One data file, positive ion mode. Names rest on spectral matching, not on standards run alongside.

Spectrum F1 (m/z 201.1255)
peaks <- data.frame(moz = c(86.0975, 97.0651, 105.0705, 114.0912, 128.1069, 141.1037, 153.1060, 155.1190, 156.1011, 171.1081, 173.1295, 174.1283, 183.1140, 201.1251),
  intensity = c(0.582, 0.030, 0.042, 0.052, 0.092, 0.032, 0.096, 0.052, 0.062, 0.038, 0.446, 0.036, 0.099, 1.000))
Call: C9H17N2O3+; most likely C9H16N2O3 as [M+H]+. No structure assigned. Likely class: Carboxylic acids and derivatives. It comes off at 36 s.
Assigned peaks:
m/z 86.0975 C5H12N+ (loss of C4H5NO3)
m/z 97.0651 C6H9O+ (loss of C3H8N2O2)
m/z 105.0705 C8H9+ (loss of CH8N2O3)
m/z 114.0912 C6H12NO+ (loss of C3H5NO2)
m/z 128.1069 C7H14NO+ (loss of C2H3NO2)
m/z 155.1190 C8H15N2O+ (loss of CH2O2)
m/z 156.1011 C8H14NO2+ (loss of CH3NO)
m/z 173.1295 C8H17N2O2+ (loss of CO)
m/z 183.1140 C9H15N2O2+ (loss of H2O)
m/z 201.1251 precursor
Candidates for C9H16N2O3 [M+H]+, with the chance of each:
CC(C)CC1N=C(O)C(CO)N=C1O (30%)
Cyclo-(Ile-Ser), CCC(C)C1NC(=O)C(CO)NC1=O (26%)
not listed (44%)

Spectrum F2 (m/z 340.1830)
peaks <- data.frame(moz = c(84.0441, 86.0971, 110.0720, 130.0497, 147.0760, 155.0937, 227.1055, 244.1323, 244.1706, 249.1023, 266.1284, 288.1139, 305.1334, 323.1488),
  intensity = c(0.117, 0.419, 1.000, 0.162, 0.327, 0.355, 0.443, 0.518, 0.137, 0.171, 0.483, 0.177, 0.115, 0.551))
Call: C14H27N3NaO5+; most likely C14H27N3O5 as [M+Na]+. No structure assigned. Likely class: Polypeptides. Another ion of the same compound would help confirm this. It comes off at 37 s.
Assigned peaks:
m/z 84.0441 C4H6NO+
m/z 86.0971 C5H12N+
m/z 110.0720 C5H8N3+
m/z 130.0497 C5H8NO3+

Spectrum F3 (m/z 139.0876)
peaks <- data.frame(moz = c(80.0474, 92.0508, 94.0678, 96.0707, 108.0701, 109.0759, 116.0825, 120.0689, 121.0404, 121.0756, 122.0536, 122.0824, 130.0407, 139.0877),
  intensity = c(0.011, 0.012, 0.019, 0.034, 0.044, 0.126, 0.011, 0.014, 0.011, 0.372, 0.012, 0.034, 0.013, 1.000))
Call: C7H11N2O+; most likely C7H10N2O as [M+H]+. No structure assigned. It comes off at 40 s.
Assigned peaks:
m/z 109.0759 C6H9N2+ (loss of CH2O)
m/z 121.0756 C7H9N2+ (loss of H2O)
m/z 139.0877 precursor
Candidates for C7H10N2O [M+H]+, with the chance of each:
2-(3-methylpyrazin-2-yl)ethanol, Cc1nccnc1CCO (12%)
2-(6-methylpyrazin-2-yl)ethanol, Cc1cncc(CCO)n1 (12%)
2-(5-methylpyrazin-2-yl)ethanol, Cc1cnc(CCO)cn1 (5%)
3-(2-methyl-1H-imidazol-5-yl)prop-2-en-1-ol, Cc1ncc(C=CCO)[nH]1 (3%)
not listed (68%)

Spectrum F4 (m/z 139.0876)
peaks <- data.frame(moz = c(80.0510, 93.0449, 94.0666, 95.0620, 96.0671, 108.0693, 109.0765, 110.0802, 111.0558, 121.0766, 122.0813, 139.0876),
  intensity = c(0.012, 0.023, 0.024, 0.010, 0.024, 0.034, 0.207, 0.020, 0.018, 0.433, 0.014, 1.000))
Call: C7H11N2O+; most likely C7H10N2O as [M+H]+. No structure assigned. It comes off at 41 s.
Assigned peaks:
m/z 93.0449 C5H5N2+ (loss of C2H6O)
m/z 109.0765 C6H9N2+ (loss of CH2O)
m/z 111.0558 C5H7N2O+ (loss of C2H4)
m/z 121.0766 C7H9N2+ (loss of H2O)
m/z 139.0876 precursor
Candidates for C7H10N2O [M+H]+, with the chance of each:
2-(3-methylpyrazin-2-yl)ethanol, Cc1nccnc1CCO (12%)
2-(6-methylpyrazin-2-yl)ethanol, Cc1cncc(CCO)n1 (12%)
2-(5-methylpyrazin-2-yl)ethanol, Cc1cnc(CCO)cn1 (5%)
3-(2-methyl-1H-imidazol-5-yl)prop-2-en-1-ol, Cc1ncc(C=CCO)[nH]1 (3%)
not listed (68%)

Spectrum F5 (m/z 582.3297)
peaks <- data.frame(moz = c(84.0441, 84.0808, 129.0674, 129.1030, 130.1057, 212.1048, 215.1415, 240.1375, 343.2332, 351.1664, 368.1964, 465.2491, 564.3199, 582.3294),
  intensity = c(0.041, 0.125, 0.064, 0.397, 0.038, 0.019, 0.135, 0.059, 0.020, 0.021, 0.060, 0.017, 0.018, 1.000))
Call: C26H44N7O8+; most likely C26H43N7O8 as [M+H]+. No structure assigned. Likely class: Polypeptides. It comes off at 45 s.
Assigned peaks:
m/z 84.0441 C4H6NO+
m/z 84.0808 C5H10N+
m/z 129.1030 C6H13N2O+
m/z 215.1415 C15H19O+
m/z 240.1375 C16H18NO+
m/z 343.2332 C16H31N4O4+
m/z 351.1664 C16H23N4O5+
m/z 582.3294 precursor

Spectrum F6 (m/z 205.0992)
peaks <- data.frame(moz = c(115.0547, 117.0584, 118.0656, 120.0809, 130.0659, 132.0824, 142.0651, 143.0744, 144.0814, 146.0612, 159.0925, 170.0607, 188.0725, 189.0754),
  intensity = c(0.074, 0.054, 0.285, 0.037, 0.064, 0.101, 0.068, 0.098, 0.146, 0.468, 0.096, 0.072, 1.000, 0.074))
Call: Tryptophan, C11H12N2O2, [M+H]+, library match (level 2). SMILES NC(Cc1c[nH]c2ccccc12)C(=O)O. Class: Organoheterocyclic compounds / Indoles and derivatives. It comes off at 45 s.
Assigned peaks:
m/z 115.0547 C9H7+ (loss of C2H6N2O2)
m/z 118.0656 C8H8N+ (*c1c[nH]c2ccccc12)
m/z 130.0659 C9H8N+ indolylmethyl (quinolinium)
m/z 142.0651 C10H8N+ (loss of CH5NO2)
m/z 144.0814 C10H10N+ (loss of CH3NO2)
m/z 146.0612 C9H8NO+ (loss of C2H5NO)
m/z 159.0925 C10H11N2+ tryptophan immonium
m/z 170.0607 C11H8NO+ (loss of H2O + NH3)

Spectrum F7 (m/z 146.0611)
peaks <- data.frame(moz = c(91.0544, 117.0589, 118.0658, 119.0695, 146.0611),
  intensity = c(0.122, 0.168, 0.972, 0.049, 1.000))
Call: Ion formula C9H8NO+; adduct and structure open. It comes off at 47 s.
Assigned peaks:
m/z 91.0544 C7H7+ (loss of C2HNO)
m/z 118.0658 C8H8N+ (loss of CO)
m/z 146.0611 precursor

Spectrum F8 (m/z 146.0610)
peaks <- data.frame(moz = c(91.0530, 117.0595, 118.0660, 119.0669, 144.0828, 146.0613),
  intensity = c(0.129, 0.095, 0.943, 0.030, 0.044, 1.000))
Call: Ion formula C9H8NO+; adduct and structure open. It comes off at 48 s.
Assigned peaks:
m/z 91.0530 C7H7+ (loss of C2HNO)
m/z 118.0660 C8H8N+ (loss of CO)
m/z 146.0613 precursor

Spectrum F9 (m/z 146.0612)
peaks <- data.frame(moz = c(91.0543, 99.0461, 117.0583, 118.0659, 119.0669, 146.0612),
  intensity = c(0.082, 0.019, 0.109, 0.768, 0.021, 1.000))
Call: Ion formula C9H8NO+; adduct and structure open. It comes off at 49 s.
Assigned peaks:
m/z 91.0543 C7H7+ (loss of C2HNO)
m/z 118.0659 C8H8N+ (loss of CO)
m/z 146.0612 precursor

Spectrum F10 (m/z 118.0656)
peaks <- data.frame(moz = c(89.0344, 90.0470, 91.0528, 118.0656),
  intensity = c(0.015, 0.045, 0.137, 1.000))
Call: Ion formula C8H8N+; adduct and structure open. It comes off at 52 s.
Assigned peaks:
m/z 91.0528 C7H7+ (loss of HCN)
m/z 118.0656 precursor

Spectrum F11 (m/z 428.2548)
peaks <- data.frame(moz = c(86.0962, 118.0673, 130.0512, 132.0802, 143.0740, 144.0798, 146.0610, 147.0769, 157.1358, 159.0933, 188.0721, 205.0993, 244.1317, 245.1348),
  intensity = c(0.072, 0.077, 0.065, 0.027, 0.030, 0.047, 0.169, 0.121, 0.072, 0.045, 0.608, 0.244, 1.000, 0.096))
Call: C19H34N5O6+; most likely C19H33N5O6 as [M+H]+. No structure assigned. Likely class: Polypeptides. It comes off at 53 s.
Assigned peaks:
m/z 86.0962 C5H12N+
m/z 130.0512 C5H8NO3+
m/z 144.0798 C10H10N+
m/z 146.0610 C9H8NO+
m/z 147.0769 C5H11N2O3+
m/z 188.0721 C11H10NO2+
m/z 205.0993 C16H13+
Candidates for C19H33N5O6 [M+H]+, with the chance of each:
CC(C)CC(NC(=O)C(C)N)C(=O)N1CCCC1C(=O)NC(CCC(N)=O)C(=O)O (in silico) (13%)
CCC(C)C(NC(=O)C(C)N)C(=O)N1CCCC1C(=O)NC(CCC(N)=O)C(=O)O (in silico) (8%)
not listed (79%)

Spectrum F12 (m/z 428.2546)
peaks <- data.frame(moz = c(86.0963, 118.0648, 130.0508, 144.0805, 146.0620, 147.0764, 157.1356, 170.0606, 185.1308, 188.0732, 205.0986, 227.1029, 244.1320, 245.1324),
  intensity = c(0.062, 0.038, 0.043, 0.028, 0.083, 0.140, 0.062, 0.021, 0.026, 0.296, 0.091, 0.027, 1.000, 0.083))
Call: C19H34N5O6+; most likely C19H33N5O6 as [M+H]+. No structure assigned. Likely class: Polypeptides. It comes off at 55 s.
Assigned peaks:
m/z 86.0963 C5H12N+
m/z 130.0508 C5H8NO3+
m/z 147.0764 C5H11N2O3+
Candidates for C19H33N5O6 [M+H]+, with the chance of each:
CC(C)CC(NC(=O)C(C)N)C(=O)N1CCCC1C(=O)NC(CCC(N)=O)C(=O)O (in silico) (13%)
CCC(C)C(NC(=O)C(C)N)C(=O)N1CCCC1C(=O)NC(CCC(N)=O)C(=O)O (in silico) (8%)
not listed (79%)

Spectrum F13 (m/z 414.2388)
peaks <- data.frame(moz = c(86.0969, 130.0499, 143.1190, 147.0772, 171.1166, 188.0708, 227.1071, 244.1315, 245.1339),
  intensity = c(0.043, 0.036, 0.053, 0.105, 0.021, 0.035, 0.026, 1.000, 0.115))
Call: C18H32N5O6+; most likely C18H31N5O6 as [M+H]+. No structure assigned. Likely class: Polypeptides. It comes off at 56 s.
Assigned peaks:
m/z 86.0969 C5H12N+
m/z 143.1190 C7H15N2O+
m/z 147.0772 C5H11N2O3+
m/z 244.1315 C15H18NO2+ (loss of C3H14N4O4)
Candidates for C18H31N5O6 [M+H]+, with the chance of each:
CCC(C)C(NC(=O)CN)C(=O)N1CCCC1C(=O)NC(CCC(N)=O)C(=O)O (in silico) (11%)
CC(C)CC(NC(=O)CN)C(=O)N1CCCC1C(=O)NC(CCC(N)=O)C(=O)O (in silico) (5%)
not listed (84%)

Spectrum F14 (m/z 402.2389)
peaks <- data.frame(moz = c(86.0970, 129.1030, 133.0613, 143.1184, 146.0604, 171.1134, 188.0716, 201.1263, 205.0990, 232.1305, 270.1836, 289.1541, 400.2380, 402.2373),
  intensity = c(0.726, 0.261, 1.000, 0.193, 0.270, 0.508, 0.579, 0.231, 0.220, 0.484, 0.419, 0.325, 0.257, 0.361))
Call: C17H32N5O6+; most likely C17H31N5O6 as [M+H]+. No structure assigned. Likely class: Polypeptides. It comes off at 56 s.
Assigned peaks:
m/z 86.0970 C5H12N+
m/z 129.1030 C6H13N2O+
m/z 133.0613 C4H9N2O3+
m/z 143.1184 C7H15N2O+
m/z 146.0604 C9H8NO+
m/z 171.1134 C8H15N2O2+
m/z 188.0716 C11H10NO2+
m/z 201.1263 C14H17O+
m/z 289.1541 C16H21N2O3+ (loss of CH11N3O3)
m/z 402.2373 precursor

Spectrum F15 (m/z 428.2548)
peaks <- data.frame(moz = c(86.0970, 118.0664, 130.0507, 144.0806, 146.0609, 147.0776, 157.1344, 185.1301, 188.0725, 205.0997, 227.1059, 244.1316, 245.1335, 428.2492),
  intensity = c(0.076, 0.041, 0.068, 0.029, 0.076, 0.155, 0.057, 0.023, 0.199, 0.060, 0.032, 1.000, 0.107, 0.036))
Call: C19H34N5O6+; most likely C19H33N5O6 as [M+H]+. No structure assigned. Likely class: Polypeptides. It comes off at 56 s.
Assigned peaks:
m/z 86.0970 C5H12N+
m/z 118.0664 C8H8N+
m/z 130.0507 C5H8NO3+
m/z 146.0609 C9H8NO+
m/z 147.0776 C5H11N2O3+
m/z 157.1344 C8H17N2O+
m/z 205.0997 C16H13+
m/z 428.2492 precursor
Candidates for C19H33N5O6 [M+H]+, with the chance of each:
CC(C)CC(NC(=O)C(C)N)C(=O)N1CCCC1C(=O)NC(CCC(N)=O)C(=O)O (in silico) (13%)
CCC(C)C(NC(=O)C(C)N)C(=O)N1CCCC1C(=O)NC(CCC(N)=O)C(=O)O (in silico) (8%)
not listed (79%)

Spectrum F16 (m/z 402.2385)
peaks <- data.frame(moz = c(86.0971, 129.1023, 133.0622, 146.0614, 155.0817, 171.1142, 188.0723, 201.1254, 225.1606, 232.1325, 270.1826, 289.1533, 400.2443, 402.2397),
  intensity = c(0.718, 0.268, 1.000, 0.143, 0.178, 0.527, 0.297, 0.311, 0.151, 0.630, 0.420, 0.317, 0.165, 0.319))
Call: C17H32N5O6+; most likely C17H31N5O6 as [M+H]+. No structure assigned. Likely class: Polypeptides. It comes off at 57 s.
Assigned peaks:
m/z 86.0971 C5H12N+
m/z 129.1023 C6H13N2O+
m/z 155.0817 C7H11N2O2+
m/z 171.1142 C8H15N2O2+
m/z 225.1606 C12H21N2O2+ (loss of C5H11N3O4)
m/z 232.1325 C14H18NO2+ (loss of C3H14N4O4)
m/z 270.1826 C13H24N3O3+ (loss of C4H8N2O3)
m/z 289.1533 C16H21N2O3+ (loss of CH11N3O3)
Candidates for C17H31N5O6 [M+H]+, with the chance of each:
CCC(C)C(N)C(=O)NCC(=O)NC(C(=O)NC(CC(N)=O)C(=O)O)C(C)C (in silico) (7%)
CC(C)CC(N)C(=O)NCC(=O)NC(C(=O)NC(CC(N)=O)C(=O)O)C(C)C (in silico) (5%)
not listed (88%)

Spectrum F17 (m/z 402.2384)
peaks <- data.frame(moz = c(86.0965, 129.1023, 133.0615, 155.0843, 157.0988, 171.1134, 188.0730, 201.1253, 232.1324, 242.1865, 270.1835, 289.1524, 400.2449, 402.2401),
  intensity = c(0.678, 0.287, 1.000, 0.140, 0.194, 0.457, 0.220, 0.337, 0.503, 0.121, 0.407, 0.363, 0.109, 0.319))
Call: C17H32N5O6+; most likely C17H31N5O6 as [M+H]+. No structure assigned. Likely class: Polypeptides. It comes off at 58 s.
Assigned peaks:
m/z 86.0965 C5H12N+
m/z 129.1023 C6H13N2O+
m/z 133.0615 C4H9N2O3+
m/z 155.0843 C12H11+
m/z 171.1134 C8H15N2O2+
m/z 232.1324 C14H18NO2+ (loss of C3H14N4O4)
m/z 242.1865 C12H24N3O2+ (loss of C5H8N2O4)
Candidates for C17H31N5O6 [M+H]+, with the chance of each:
CCC(C)C(N)C(=O)NCC(=O)NC(C(=O)NC(CC(N)=O)C(=O)O)C(C)C (in silico) (7%)
CC(C)CC(N)C(=O)NCC(=O)NC(C(=O)NC(CC(N)=O)C(=O)O)C(C)C (in silico) (5%)
not listed (88%)

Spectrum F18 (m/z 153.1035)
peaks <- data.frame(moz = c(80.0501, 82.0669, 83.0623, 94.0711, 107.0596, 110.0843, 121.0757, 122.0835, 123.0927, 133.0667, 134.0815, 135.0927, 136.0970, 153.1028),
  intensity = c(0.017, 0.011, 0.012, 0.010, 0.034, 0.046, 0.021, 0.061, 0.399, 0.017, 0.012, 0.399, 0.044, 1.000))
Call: C8H13N2O+; most likely C8H12N2O as [M+H]+. No structure assigned. It comes off at 65 s.
Assigned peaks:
m/z 80.0501 C5H6N+ (loss of C3H7NO)
m/z 107.0596 C6H7N2+ (loss of C2H6O)
m/z 121.0757 C7H9N2+ (loss of CH4O)
m/z 123.0927 C7H11N2+ (loss of CH2O)
m/z 135.0927 C8H11N2+ (loss of H2O)
m/z 153.1028 precursor
Candidates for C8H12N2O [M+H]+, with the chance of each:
2-(3,6-dimethylpyrazin-2-yl)ethanol, Cc1cnc(C)c(CCO)n1 (30%)
2-(5,6-dimethylpyrazin-2-yl)ethanol, Cc1ncc(CCO)nc1C (7%)
Cc1cnc(CCO)c(C)n1 (in silico) (6%)
not listed (57%)

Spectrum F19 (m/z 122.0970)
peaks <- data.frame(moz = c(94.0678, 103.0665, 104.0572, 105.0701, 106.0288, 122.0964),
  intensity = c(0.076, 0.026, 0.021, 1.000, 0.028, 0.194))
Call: Ion formula C8H12N+; adduct and structure open. It comes off at 66 s.
Assigned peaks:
m/z 105.0701 C8H9+ (loss of NH3)
m/z 122.0964 precursor

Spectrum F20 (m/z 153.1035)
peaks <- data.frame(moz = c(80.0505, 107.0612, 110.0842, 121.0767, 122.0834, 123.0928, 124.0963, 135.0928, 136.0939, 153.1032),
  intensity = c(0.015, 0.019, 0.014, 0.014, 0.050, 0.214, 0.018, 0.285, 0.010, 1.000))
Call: C8H13N2O+; most likely C8H12N2O as [M+H]+. No structure assigned. It comes off at 66 s.
Assigned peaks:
m/z 80.0505 C5H6N+ (loss of C3H7NO)
m/z 107.0612 C6H7N2+ (loss of C2H6O)
m/z 121.0767 C7H9N2+ (loss of CH4O)
m/z 123.0928 C7H11N2+ (loss of CH2O)
m/z 135.0928 C8H11N2+ (loss of H2O)
m/z 153.1032 precursor
Candidates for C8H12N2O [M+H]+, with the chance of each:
2-(3,6-dimethylpyrazin-2-yl)ethanol, Cc1cnc(C)c(CCO)n1 (30%)
2-(5,6-dimethylpyrazin-2-yl)ethanol, Cc1ncc(CCO)nc1C (7%)
Cc1cnc(CCO)c(C)n1 (in silico) (6%)
not listed (57%)

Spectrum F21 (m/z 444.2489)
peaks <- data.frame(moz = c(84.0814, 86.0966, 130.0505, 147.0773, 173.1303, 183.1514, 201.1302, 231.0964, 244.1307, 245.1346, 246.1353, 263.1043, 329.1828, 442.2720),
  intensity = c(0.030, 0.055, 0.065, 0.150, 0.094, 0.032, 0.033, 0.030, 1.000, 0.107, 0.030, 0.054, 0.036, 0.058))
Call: C19H34N5O7+; most likely C19H33N5O7 as [M+H]+. No structure assigned. It comes off at 71 s.
Assigned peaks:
m/z 86.0966 C5H12N+
m/z 130.0505 C5H8NO3+
m/z 147.0773 C5H11N2O3+
m/z 173.1303 C13H17+
Candidates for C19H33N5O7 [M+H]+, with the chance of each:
CCC(C)C(NC(=O)C(N)CO)C(=O)N1CCCC1C(=O)NC(CCC(N)=O)C(=O)O (in silico) (9%)
CC(C)CC(NC(=O)C(N)CO)C(=O)N1CCCC1C(=O)NC(CCC(N)=O)C(=O)O (in silico) (6%)
not listed (85%)

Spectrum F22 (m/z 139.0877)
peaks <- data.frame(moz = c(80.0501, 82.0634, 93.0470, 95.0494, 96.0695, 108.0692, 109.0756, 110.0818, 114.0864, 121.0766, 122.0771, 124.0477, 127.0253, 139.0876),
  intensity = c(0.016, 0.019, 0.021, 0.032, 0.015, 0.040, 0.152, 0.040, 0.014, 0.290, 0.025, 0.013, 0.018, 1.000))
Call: C7H11N2O+; most likely C7H10N2O as [M+H]+. No structure assigned. It comes off at 74 s.
Assigned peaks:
m/z 80.0501 C5H6N+ (loss of C2H5NO)
m/z 82.0634 C5H8N+ (loss of C2H3NO)
m/z 95.0494 C6H7O+ (loss of CH4N2)
m/z 109.0756 C6H9N2+ (loss of CH2O)
m/z 121.0766 C7H9N2+ (loss of H2O)
m/z 139.0876 precursor
Candidates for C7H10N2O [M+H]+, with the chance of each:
2-(3-methylpyrazin-2-yl)ethanol, Cc1nccnc1CCO (23%)
2-(6-methylpyrazin-2-yl)ethanol, Cc1cncc(CCO)n1 (21%)
2-(5-methylpyrazin-2-yl)ethanol, Cc1cnc(CCO)cn1 (5%)
3-(2-methyl-1H-imidazol-5-yl)prop-2-en-1-ol, Cc1ncc(C=CCO)[nH]1 (3%)
not listed (48%)

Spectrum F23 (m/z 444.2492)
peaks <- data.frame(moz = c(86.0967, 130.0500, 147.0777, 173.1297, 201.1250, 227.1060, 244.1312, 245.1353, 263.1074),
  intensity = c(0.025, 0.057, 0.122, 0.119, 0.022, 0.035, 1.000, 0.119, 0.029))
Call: C19H34N5O7+; most likely C19H33N5O7 as [M+H]+. No structure assigned. It comes off at 76 s.
Assigned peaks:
m/z 130.0500 C5H8NO3+
m/z 147.0777 C5H11N2O3+
m/z 173.1297 C8H17N2O2+
Candidates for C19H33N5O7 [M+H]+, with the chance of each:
CCC(C)C(NC(=O)C(N)CO)C(=O)N1CCCC1C(=O)NC(CCC(N)=O)C(=O)O (in silico) (13%)
CC(C)CC(NC(=O)C(N)CO)C(=O)N1CCCC1C(=O)NC(CCC(N)=O)C(=O)O (in silico) (6%)
not listed (81%)

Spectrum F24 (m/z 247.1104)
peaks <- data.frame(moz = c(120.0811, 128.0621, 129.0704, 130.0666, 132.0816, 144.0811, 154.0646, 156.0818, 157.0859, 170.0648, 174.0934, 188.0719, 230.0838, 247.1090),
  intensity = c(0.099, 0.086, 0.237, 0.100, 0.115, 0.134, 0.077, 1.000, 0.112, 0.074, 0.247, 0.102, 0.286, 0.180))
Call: C13H15N2O3+; most likely C13H14N2O3 as [M+H]+. No structure assigned. It comes off at 78 s.
Assigned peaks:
m/z 120.0811 C8H10N+ (loss of C5H5NO3)
m/z 129.0704 C10H9+ (loss of C3H6N2O3)
m/z 132.0816 C9H10N+ (loss of C4H5NO3)
m/z 144.0811 C10H10N+ (loss of C3H5NO3)
m/z 154.0646 C11H8N+ (loss of C2H7NO3)
m/z 156.0818 C11H10N+ (loss of C2H5NO3)
m/z 188.0719 C11H10NO2+ (loss of C2H5NO)
m/z 247.1090 precursor
Candidates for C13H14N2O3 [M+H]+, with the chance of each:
O=C(O)C1Cc2c([nH]c3ccccc23)C(CO)N1 (43%)
2-amino-5-(1H-indol-3-yl)-4-oxopentanoic acid, NC(CC(=O)Cc1c[nH]c2ccccc12)C(=O)O (4%)
not listed (53%)

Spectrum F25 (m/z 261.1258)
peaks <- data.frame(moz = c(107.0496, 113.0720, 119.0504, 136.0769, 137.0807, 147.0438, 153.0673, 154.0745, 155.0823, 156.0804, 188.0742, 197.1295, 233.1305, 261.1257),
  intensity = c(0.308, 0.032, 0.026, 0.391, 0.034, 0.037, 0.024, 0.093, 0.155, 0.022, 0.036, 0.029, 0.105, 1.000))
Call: [M+H]+ of C14H16N2O3. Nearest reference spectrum cyclo(tyrosyl-prolyl), O=C1C(Cc2ccc(O)cc2)N=C(O)C2CCCN12; the fit is partial, so an isomer is as likely. (Carboxylic acids and derivatives). It comes off at 79 s.
Assigned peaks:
m/z 107.0496 C7H7O+ (loss of C7H10N2O2)
m/z 113.0720 C5H9N2O+ (loss of C9H8O2)
m/z 119.0504 C8H7O+ (loss of C6H10N2O2)
m/z 136.0769 C8H10NO+ (loss of C6H7NO2)
m/z 147.0438 C9H7O2+ (loss of C5H10N2O)
m/z 155.0823 C7H11N2O2+ (loss of C7H6O)
m/z 261.1257 precursor

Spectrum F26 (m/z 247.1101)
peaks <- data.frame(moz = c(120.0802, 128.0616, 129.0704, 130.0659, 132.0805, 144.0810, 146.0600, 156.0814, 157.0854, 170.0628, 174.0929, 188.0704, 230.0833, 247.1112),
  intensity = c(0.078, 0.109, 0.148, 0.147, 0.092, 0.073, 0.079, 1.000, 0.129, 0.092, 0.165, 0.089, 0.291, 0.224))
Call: C13H15N2O3+; most likely C13H14N2O3 as [M+H]+. No structure assigned. It comes off at 79 s.
Assigned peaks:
m/z 120.0802 C8H10N+ (loss of C5H5NO3)
m/z 129.0704 C10H9+ (loss of C3H6N2O3)
m/z 130.0659 C9H8N+ (loss of C4H7NO3)
m/z 132.0805 C9H10N+ (loss of C4H5NO3)
m/z 144.0810 C10H10N+ (loss of C3H5NO3)
m/z 146.0600 C9H8NO+ (loss of C4H7NO2)
m/z 156.0814 C11H10N+ (loss of C2H5NO3)
m/z 188.0704 C11H10NO2+ (loss of C2H5NO)
Candidates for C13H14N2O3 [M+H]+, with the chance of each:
O=C(O)C1Cc2c([nH]c3ccccc23)C(CO)N1 (43%)
2-amino-5-(1H-indol-3-yl)-4-oxopentanoic acid, NC(CC(=O)Cc1c[nH]c2ccccc12)C(=O)O (4%)
not listed (53%)

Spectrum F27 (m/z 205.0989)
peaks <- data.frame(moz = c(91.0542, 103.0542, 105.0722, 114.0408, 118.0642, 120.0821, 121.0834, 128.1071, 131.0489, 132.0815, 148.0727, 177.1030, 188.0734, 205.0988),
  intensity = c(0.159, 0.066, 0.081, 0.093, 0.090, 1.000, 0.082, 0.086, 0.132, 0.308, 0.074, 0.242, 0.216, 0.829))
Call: Ion formula C11H13N2O2+; adduct and structure open. May be an in-source fragment. It comes off at 79 s.
Assigned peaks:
m/z 91.0542 C7H7+ (loss of C4H6N2O2)
m/z 103.0542 C8H7+ (loss of C3H6N2O2)
m/z 118.0642 C8H8N+ (loss of C3H5NO2)
m/z 120.0821 C8H10N+ (loss of C3H3NO2)
m/z 131.0489 C9H7O+ (loss of C2H6N2O)
m/z 132.0815 C9H10N+ (loss of C2H3NO2)
m/z 177.1030 C10H13N2O+ (loss of CO)
m/z 205.0988 precursor

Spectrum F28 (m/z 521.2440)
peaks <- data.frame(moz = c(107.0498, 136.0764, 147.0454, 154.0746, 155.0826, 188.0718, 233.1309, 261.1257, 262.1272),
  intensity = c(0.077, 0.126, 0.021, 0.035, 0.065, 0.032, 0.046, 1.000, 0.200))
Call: Ion formula C28H33N4O6+; adduct and structure open. Likely class: Carboxylic acids and derivatives. It comes off at 80 s.
Assigned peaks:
m/z 107.0498 C7H7O+
m/z 136.0764 C8H10NO+
m/z 155.0826 C7H11N2O2+
m/z 233.1309 C18H17+
m/z 261.1257 C19H17O+

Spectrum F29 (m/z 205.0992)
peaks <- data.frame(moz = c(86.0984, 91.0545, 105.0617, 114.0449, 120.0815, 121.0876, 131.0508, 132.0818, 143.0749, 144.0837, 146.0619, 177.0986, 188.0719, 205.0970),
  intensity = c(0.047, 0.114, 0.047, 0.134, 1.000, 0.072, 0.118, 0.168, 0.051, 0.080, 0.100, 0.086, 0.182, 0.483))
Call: Ion formula C11H13N2O2+; adduct and structure open. May be an in-source fragment. It comes off at 81 s.
Assigned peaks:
m/z 91.0545 C7H7+ (loss of C4H6N2O2)
m/z 120.0815 C8H10N+ (loss of C3H3NO2)
m/z 132.0818 C9H10N+ (loss of C2H3NO2)
m/z 188.0719 C11H10NO2+ (loss of NH3)
m/z 205.0970 precursor

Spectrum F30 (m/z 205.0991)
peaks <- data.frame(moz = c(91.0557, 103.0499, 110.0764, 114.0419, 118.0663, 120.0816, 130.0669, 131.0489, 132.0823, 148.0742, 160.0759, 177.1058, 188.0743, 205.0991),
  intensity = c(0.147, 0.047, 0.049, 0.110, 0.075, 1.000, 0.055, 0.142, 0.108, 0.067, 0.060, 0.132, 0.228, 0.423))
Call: Ion formula C11H13N2O2+; adduct and structure open. Likely class: Carboxylic acids and derivatives. May be an in-source fragment. It comes off at 81 s.
Assigned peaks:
m/z 103.0499 C3H7N2O2+ (loss of C8H6)
m/z 118.0663 C8H8N+ (loss of C3H5NO2)
m/z 120.0816 C8H10N+ (loss of C3H3NO2)
m/z 131.0489 C9H7O+ (loss of C2H6N2O)
m/z 148.0742 C9H10NO+ (loss of C2H3NO)
m/z 160.0759 C10H10NO+ (loss of CH3NO)
m/z 205.0991 precursor

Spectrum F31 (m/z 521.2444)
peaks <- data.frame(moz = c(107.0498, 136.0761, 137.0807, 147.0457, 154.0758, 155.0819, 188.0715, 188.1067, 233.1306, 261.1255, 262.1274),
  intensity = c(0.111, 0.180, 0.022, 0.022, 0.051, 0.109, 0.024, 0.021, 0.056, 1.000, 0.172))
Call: Ion formula C28H33N4O6+; adduct and structure open. Likely class: Carboxylic acids and derivatives. It comes off at 82 s.
Assigned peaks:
m/z 107.0498 C7H7O+
m/z 136.0761 C8H10NO+
m/z 155.0819 C7H11N2O2+
m/z 233.1306 C18H17+

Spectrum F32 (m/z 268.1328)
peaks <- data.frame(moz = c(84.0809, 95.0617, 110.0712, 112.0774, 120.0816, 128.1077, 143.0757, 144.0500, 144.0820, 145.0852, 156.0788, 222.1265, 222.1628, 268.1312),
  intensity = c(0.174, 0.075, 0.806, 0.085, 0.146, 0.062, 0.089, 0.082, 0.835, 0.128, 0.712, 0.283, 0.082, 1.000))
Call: C12H18N3O4+; most likely C12H17N3O4 as [M+H]+. No structure assigned. Likely class: Carboxylic acids and derivatives. It comes off at 85 s.
Assigned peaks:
m/z 84.0809 C5H10N+ (loss of C7H8N2O4)
m/z 95.0617 C5H7N2+ (loss of C7H11NO4)
m/z 110.0712 C5H8N3+ (loss of C7H10O4)
m/z 120.0816 C8H10N+ (loss of C4H8N2O4)
m/z 128.1077 C7H14NO+ (loss of C5H4N2O3)
m/z 144.0820 C10H10N+ (loss of C2H8N2O4)
m/z 156.0788 C11H10N+ (loss of CH8N2O4)
m/z 268.1312 precursor

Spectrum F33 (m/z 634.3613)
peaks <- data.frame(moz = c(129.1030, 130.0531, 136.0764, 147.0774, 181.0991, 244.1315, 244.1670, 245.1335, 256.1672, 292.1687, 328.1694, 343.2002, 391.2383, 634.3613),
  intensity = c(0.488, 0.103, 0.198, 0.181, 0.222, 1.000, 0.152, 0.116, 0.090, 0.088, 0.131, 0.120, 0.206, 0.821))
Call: C30H48N7O8+; most likely C30H47N7O8 as [M+H]+. No structure assigned. Likely class: Carboxylic acids and derivatives. It comes off at 89 s.
Assigned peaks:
m/z 129.1030 C6H13N2O+
m/z 136.0764 C8H10NO+
m/z 147.0774 C5H11N2O3+
m/z 181.0991 C14H13+
m/z 292.1687 C20H22NO+
m/z 391.2383 C25H31N2O2+
m/z 634.3613 precursor
Candidates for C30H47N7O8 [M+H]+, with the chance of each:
CC(C)C(NC(=O)C(CCCCN)NC(=O)C(N)Cc1ccc(O)cc1)C(=O)N1CCCC1C(=O)NC(CCC(N)=O)C(=O)O (in silico) (12%)
CC(C)C(NC(=O)C(Cc1ccc(O)cc1)NC(=O)C(N)CCCCN)C(=O)N1CCCC1C(=O)NC(CCC(N)=O)C(=O)O (in silico) (3%)
not listed (85%)

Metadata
Source: Enterococcus faecium
Instrument: maXis 4G
Study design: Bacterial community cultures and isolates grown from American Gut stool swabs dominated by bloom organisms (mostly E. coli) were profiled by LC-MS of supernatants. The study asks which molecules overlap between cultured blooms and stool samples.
Medium: tryptic soy broth
Material: culture supernatant
Extract: solid-phase extraction, methanol eluate
Project: AMG Bloom Attack
Keywords: bacteria, cultures, bloom
MassIVE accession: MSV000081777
